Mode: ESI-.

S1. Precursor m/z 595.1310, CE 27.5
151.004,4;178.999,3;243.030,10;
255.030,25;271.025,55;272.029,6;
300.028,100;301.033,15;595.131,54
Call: C26H27O16-; most likely C26H28O16 as [M-H]-. No structure assigned.
Peak formulas, by exact mass: 595.131: precursor; 300.028: C15H8O7-•; 243.030: C13H7O5-
Candidates for C26H28O16 [M-H]-, with the chance of each: Quercetin 3-sambubioside, O=c1c(OC2OC(CO)C(O)C(O)C2OC2OCC(O)C(O)C2O)c(-c2ccc(O)c(O)c2)oc2cc(O)cc(O)c12 20%; O=c1c(OC2OC(CO)C(O)C(O)C2OC2OC(CO)C(O)C2O)c(-c2ccc(O)c(O)c2)oc2cc(O)cc(O)c12 10%; O=c1c(OC2OC(CO)C(O)C2OC2OC(CO)C(O)C(O)C2O)c(-c2ccc(O)c(O)c2)oc2cc(O)cc(O)c12 4%; something else 66%

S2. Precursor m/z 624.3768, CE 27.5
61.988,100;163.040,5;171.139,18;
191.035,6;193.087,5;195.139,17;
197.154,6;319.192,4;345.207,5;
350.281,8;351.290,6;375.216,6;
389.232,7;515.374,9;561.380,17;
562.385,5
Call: No annotation.

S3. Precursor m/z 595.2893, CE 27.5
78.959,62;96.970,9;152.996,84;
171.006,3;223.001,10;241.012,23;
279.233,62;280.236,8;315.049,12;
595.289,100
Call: Fragments are those of a lysophosphatidylinositol. Mass fits LPI 18:2, C27H49O12P, as [M-H]-.
Peak formulas, by exact mass: 595.289: precursor; 315.049: C9H16O10P-; 279.233: C18H31O2-; 241.012: C6H10O8P-; 223.001: C6H8O7P-; 152.996: C3H6O5P-; 96.970: H2O4P-; 78.959: O3P-

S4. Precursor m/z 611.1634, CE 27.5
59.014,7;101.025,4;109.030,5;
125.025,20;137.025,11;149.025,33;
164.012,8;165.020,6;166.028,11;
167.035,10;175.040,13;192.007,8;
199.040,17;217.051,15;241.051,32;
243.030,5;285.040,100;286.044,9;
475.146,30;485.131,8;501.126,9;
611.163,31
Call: C27H31O16-; most likely C27H32O16 as [M-H]-. No structure assigned.
Peak formulas, by exact mass: 611.163: precursor; 501.126: C21H25O14-; 485.131: C21H25O13-; 475.146: C20H27O13-; 285.040: C15H9O6-; 243.030: C13H7O5-; 241.051: C14H9O4-; 217.051: C12H9O4-; 199.040: C12H7O3-; 175.040: C10H7O3-; 167.035: C8H7O4-; 166.028: C8H6O4-•; 165.020: C8H5O4-; 149.025: C8H5O3-; 137.025: C7H5O3-; 125.025: C6H5O3-; 109.030: C6H5O2-; 101.025: C4H5O3-; 59.014: C2H3O2-

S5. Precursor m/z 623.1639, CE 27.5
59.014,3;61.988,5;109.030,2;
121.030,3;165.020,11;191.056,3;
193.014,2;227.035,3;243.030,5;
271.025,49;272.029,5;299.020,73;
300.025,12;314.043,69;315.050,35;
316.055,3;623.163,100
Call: Formula C28H32O16, ion [M-H]-. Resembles isorhamnetin-3-O-rutinoside (COc1cc(-c2oc3cc(O)cc(O)c3c(=O)c2OC2OC(COC3OC(C)C(O)C(O)C3O)C(O)C(O)C2O)ccc1O) but not peak for peak; possibly an isomer. Ambiguous: Isorhamnetin 3-O-neohesperidoside (COc1cc(-c2oc3cc(O)cc(O)c3c(=O)c2OC2OC(CO)C(O)C(O)C2OC2OC(C)C(O)C(O)C2O)ccc1O) fits too. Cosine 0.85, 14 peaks.
Peak formulas, by exact mass: 623.163: precursor; 315.050: C16H11O7-; 314.043: C16H10O7-•; 243.030: C13H7O5-; 227.035: C13H7O4-

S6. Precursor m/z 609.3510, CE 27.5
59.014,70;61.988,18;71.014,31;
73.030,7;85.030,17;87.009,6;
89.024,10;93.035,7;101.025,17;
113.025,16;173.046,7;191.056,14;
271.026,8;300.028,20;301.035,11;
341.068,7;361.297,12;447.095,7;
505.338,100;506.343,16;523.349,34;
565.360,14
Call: The ion is C29H53O13-.
Peak formulas, by exact mass: 565.360: C28H53O11- (CO2 lost); 523.349: C26H51O10- (C3H2O3 lost); 505.338: C26H49O9-; 361.297: C20H41O5-; 191.056: C7H11O6-; 173.046: C7H9O5-; 113.025: C5H5O3-; 101.025: C4H5O3-; 93.035: C6H5O-; 89.024: C3H5O3-; 87.009: C3H3O3-; 85.030: C4H5O2-; 73.030: C3H5O2-; 71.014: C3H3O2-; 59.014: C2H3O2-

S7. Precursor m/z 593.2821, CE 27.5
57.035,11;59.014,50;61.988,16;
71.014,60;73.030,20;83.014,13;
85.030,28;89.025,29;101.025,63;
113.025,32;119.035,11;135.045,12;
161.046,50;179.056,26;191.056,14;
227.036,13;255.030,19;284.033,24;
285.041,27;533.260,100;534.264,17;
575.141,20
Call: The ion is C27H45O14-.
Peak formulas, by exact mass: 533.260: C25H41O12- (C2H4O2 lost); 285.041: C15H9O6-; 284.033: C15H8O6-•; 227.036: C13H7O4-; 191.056: C7H11O6-; 179.056: C6H11O6-; 161.046: C6H9O5-; 135.045: C8H7O2-; 119.035: C4H7O4-; 113.025: C5H5O3-; 101.025: C4H5O3-; 89.025: C3H5O3-; 85.030: C4H5O2-; 83.014: C4H3O2-; 73.030: C3H5O2-; 71.014: C3H3O2-; 59.014: C2H3O2-; 57.035: C3H5O-

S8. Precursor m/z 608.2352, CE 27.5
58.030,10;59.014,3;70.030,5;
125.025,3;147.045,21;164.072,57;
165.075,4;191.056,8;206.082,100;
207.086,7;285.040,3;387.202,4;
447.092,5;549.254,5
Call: The ion is C29H38NO13-.
Peak formulas, by exact mass: 387.202: C19H31O8-; 206.082: C11H12NO3-; 191.056: C7H11O6-; 164.072: C9H10NO2-; 147.045: C9H7O2-; 70.030: C3H4NO-; 58.030: C2H4NO-

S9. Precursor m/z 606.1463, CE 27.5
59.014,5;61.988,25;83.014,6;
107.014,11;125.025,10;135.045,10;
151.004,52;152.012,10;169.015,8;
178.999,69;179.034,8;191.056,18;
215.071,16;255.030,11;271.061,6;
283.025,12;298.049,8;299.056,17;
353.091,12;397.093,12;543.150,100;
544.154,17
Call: Level 4: C27H28NO15-.
Peak formulas, by exact mass: 397.093: C21H17O8-; 353.091: C19H15NO6-•; 299.056: C16H11O6-; 271.061: C15H11O5-; 215.071: C13H11O3-; 191.056: C7H11O6-; 179.034: C9H7O4-; 169.015: C7H5O5-; 152.012: C7H4O4-•; 135.045: C8H7O2-; 125.025: C6H5O3-; 83.014: C4H3O2-; 59.014: C2H3O2-

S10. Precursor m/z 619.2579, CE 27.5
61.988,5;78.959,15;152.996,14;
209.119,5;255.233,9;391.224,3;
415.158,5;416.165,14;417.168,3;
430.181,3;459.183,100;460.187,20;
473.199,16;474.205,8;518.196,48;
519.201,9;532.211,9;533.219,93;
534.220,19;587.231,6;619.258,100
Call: No annotation.

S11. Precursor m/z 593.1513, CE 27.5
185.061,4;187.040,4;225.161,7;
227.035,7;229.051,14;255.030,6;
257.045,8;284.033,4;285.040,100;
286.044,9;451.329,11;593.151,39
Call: Formula C27H30O15, ion [M-H]-. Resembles kaempferol-3-O-rutinoside (CC1OC(OCC2OC(Oc3c(-c4ccc(O)cc4)oc4cc(O)cc(O)c4c3=O)C(O)C(O)C2O)C(O)C(O)C1O) but not peak for peak; possibly an isomer.
Peak formulas, by exact mass: 593.151: precursor; 285.040: C15H9O6-; 257.045: C14H9O5-; 229.051: C13H9O4-; 227.035: C13H7O4-; 187.040: C11H7O3-; 185.061: C12H9O2-

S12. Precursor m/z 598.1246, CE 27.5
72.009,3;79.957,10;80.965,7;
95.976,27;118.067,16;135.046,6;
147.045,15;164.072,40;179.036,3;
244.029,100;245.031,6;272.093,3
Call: No annotation.

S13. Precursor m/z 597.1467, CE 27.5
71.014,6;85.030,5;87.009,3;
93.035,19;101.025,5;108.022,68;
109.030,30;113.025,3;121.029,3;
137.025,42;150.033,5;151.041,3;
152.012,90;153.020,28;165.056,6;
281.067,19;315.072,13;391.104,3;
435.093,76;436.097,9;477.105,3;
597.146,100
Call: C26H29O16-; most likely C26H30O16 as [M-H]-. No structure assigned.
Peak formulas, by exact mass: 597.146: precursor; 435.093: C20H19O11-; 315.072: C13H15O9-; 281.067: C13H13O7-; 165.056: C9H9O3-; 153.020: C7H5O4-; 152.012: C7H4O4-•; 137.025: C7H5O3-; 109.030: C6H5O2-; 108.022: C6H4O2-•; 101.025: C4H5O3-; 93.035: C6H5O-; 85.030: C4H5O2-; 71.014: C3H3O2-

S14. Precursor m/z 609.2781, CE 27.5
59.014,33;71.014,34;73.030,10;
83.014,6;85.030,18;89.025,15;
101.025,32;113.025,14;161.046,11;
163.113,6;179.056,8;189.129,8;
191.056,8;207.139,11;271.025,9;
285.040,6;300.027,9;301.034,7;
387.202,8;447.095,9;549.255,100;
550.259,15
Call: The ion is C27H45O15-.
Peak formulas, by exact mass: 549.255: C25H41O13- (C2H4O2 lost); 387.202: C19H31O8-; 285.040: C15H9O6-; 207.139: C13H19O2-; 191.056: C7H11O6-; 189.129: C13H17O-; 179.056: C6H11O6-; 163.113: C11H15O-; 161.046: C6H9O5-; 113.025: C5H5O3-; 101.025: C4H5O3-; 89.025: C3H5O3-; 85.030: C4H5O2-; 83.014: C4H3O2-; 73.030: C3H5O2-; 71.014: C3H3O2-; 59.014: C2H3O2-

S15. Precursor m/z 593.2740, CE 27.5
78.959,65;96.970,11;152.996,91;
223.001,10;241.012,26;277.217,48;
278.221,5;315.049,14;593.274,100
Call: [M-H]- of LPI 18:3, C27H47O12P (rule-based lipid annotation).
Peak formulas, by exact mass: 593.274: precursor; 315.049: C9H16O10P-; 277.217: C18H29O2-; 241.012: C6H10O8P-; 223.001: C6H8O7P-; 152.996: C3H6O5P-; 96.970: H2O4P-; 78.959: O3P-

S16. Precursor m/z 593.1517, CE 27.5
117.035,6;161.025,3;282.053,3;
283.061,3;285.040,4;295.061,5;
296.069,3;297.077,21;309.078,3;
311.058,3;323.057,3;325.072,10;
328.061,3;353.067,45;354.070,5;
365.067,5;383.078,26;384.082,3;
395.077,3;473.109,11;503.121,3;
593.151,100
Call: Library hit: Vicenin 2; C27H30O15; [M-H]-; O1C(CO)C(O)C(O)C(O)C1c1c(O)c(C2OC(CO)C(O)C(O)C2O)c2oc(-c3ccc(O)cc3)cc(=O)c2c1O.
Peak formulas, by exact mass: 593.151: precursor; 503.121: C24H23O12- (C3H6O3 lost); 473.109: C23H21O11-; 395.077: C21H15O8-; 383.078: C20H15O8-; 365.067: C20H13O7-; 353.067: C19H13O7-; 325.072: C18H13O6-; 323.057: C18H11O6-; 309.078: C18H13O5-; 297.077: C17H13O5-; 295.061: C17H11O5-; 283.061: C16H11O5-; 161.025: C9H5O3-; 117.035: C8H5O-

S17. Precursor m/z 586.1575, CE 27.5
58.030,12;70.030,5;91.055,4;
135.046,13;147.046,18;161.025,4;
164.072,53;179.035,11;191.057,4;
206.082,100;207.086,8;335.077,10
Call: Unknown.

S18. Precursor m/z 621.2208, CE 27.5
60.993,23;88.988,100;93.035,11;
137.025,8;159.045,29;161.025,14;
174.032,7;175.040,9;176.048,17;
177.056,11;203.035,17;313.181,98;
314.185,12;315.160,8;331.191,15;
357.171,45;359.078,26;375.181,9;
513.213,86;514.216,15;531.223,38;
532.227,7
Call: No annotation.

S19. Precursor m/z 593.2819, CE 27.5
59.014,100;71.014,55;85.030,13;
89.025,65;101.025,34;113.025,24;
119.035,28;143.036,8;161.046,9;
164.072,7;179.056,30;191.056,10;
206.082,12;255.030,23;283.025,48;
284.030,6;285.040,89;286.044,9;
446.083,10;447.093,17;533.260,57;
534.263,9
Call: The ion is C27H45O14-.
Peak formulas, by exact mass: 533.260: C25H41O12- (C2H4O2 lost); 285.040: C15H9O6-; 191.056: C7H11O6-; 179.056: C6H11O6-; 161.046: C6H9O5-; 143.036: C6H7O4-; 119.035: C4H7O4-; 113.025: C5H5O3-; 101.025: C4H5O3-; 89.025: C3H5O3-; 85.030: C4H5O2-; 71.014: C3H3O2-; 59.014: C2H3O2-

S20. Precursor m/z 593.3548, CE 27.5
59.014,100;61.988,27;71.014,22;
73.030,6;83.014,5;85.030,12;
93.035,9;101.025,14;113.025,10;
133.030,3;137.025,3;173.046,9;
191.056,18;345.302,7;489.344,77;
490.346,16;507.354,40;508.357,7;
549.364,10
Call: The ion is C29H53O12-.
Peak formulas, by exact mass: 549.364: C28H53O10- (CO2 lost); 507.354: C26H51O9- (C3H2O3 lost); 489.344: C26H49O8-; 345.302: C20H41O4-; 191.056: C7H11O6-; 173.046: C7H9O5-; 113.025: C5H5O3-; 101.025: C4H5O3-; 93.035: C6H5O-; 85.030: C4H5O2-; 83.014: C4H3O2-; 73.030: C3H5O2-; 71.014: C3H3O2-; 59.014: C2H3O2-

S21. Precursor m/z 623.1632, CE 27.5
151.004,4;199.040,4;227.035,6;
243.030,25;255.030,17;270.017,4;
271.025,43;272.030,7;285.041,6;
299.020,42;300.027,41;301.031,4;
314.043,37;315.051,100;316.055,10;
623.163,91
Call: [M-H]-, C28H32O16, COc1cc(-c2oc3cc(O)cc(O)c3c(=O)c2OC2OC(COC3OC(C)C(O)C(O)C3O)C(O)C(O)C2O)ccc1O, isorhamnetin-3-O-rutinoside [level 2] The isomer COc1cc(-c2oc3cc(O)cc(O)c3c(=O)c2OCC2OC(OC3OC(C)C(O)C(O)C3O)C(O)C(O)C2O)ccc1O fits about as well.
Peak formulas, by exact mass: 623.163: precursor; 315.051: C16H11O7-; 314.043: C16H10O7-•; 300.027: C15H8O7-•; 285.041: C15H9O6-; 243.030: C13H7O5-; 227.035: C13H7O4-; 199.040: C12H7O3-

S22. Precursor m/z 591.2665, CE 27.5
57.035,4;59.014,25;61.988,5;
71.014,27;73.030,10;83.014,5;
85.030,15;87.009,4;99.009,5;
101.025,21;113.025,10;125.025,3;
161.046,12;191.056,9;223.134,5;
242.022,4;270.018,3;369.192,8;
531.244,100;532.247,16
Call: The ion is C27H43O14-.
Peak formulas, by exact mass: 531.244: C25H39O12- (C2H4O2 lost); 369.192: C19H29O7-; 223.134: C13H19O3-; 191.056: C7H11O6-; 161.046: C6H9O5-; 113.025: C5H5O3-; 101.025: C4H5O3-; 99.009: C4H3O3-; 87.009: C3H3O3-; 85.030: C4H5O2-; 83.014: C4H3O2-; 73.030: C3H5O2-; 71.014: C3H3O2-; 59.014: C2H3O2-

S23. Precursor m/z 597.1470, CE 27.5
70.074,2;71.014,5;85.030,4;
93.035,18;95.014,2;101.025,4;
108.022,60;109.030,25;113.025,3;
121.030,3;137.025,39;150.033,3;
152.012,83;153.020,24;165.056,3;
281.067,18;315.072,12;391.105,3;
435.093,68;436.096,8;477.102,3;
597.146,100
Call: C26H29O16-; most likely C26H30O16 as [M-H]-. No structure assigned.
Peak formulas, by exact mass: 597.146: precursor; 435.093: C20H19O11-; 315.072: C13H15O9-; 281.067: C13H13O7-; 153.020: C7H5O4-; 152.012: C7H4O4-•; 137.025: C7H5O3-; 109.030: C6H5O2-; 108.022: C6H4O2-•; 101.025: C4H5O3-; 93.035: C6H5O-; 85.030: C4H5O2-; 71.014: C3H3O2-

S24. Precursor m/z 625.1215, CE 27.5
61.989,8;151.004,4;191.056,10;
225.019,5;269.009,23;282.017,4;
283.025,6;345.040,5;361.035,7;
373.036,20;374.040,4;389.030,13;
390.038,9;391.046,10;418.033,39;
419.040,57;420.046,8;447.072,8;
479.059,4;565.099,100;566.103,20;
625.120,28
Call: The ion is C30H25O15-.
Peak formulas, by exact mass: 625.120: precursor; 565.099: C28H21O13- (C2H4O2 lost); 447.072: C24H15O9-; 391.046: C21H11O8-; 191.056: C7H11O6-

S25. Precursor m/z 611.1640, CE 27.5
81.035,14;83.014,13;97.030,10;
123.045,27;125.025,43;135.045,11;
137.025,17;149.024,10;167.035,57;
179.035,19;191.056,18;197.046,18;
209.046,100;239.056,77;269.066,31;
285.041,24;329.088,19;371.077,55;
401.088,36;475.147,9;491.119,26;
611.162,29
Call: C27H31O16-; most likely C27H32O16 as [M-H]-. No structure assigned.
Peak formulas, by exact mass: 611.162: precursor; 491.119: C23H23O12-; 475.147: C20H27O13-; 401.088: C20H17O9-; 371.077: C19H15O8-; 329.088: C14H17O9-; 285.041: C15H9O6-; 269.066: C12H13O7-; 239.056: C11H11O6-; 209.046: C10H9O5-; 197.046: C9H9O5-; 191.056: C7H11O6-; 179.035: C9H7O4-; 167.035: C8H7O4-; 149.024: C8H5O3-; 137.025: C7H5O3-; 135.045: C8H7O2-; 125.025: C6H5O3-; 123.045: C7H7O2-; 97.030: C5H5O2-; 83.014: C4H3O2-; 81.035: C5H5O-

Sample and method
Source given for the study: Houttuynia cordata
Mass spectrometer: Q Exactive
Data set: Reference metabolome of Houttuynia cordata, several tissues, redundant spectra removed
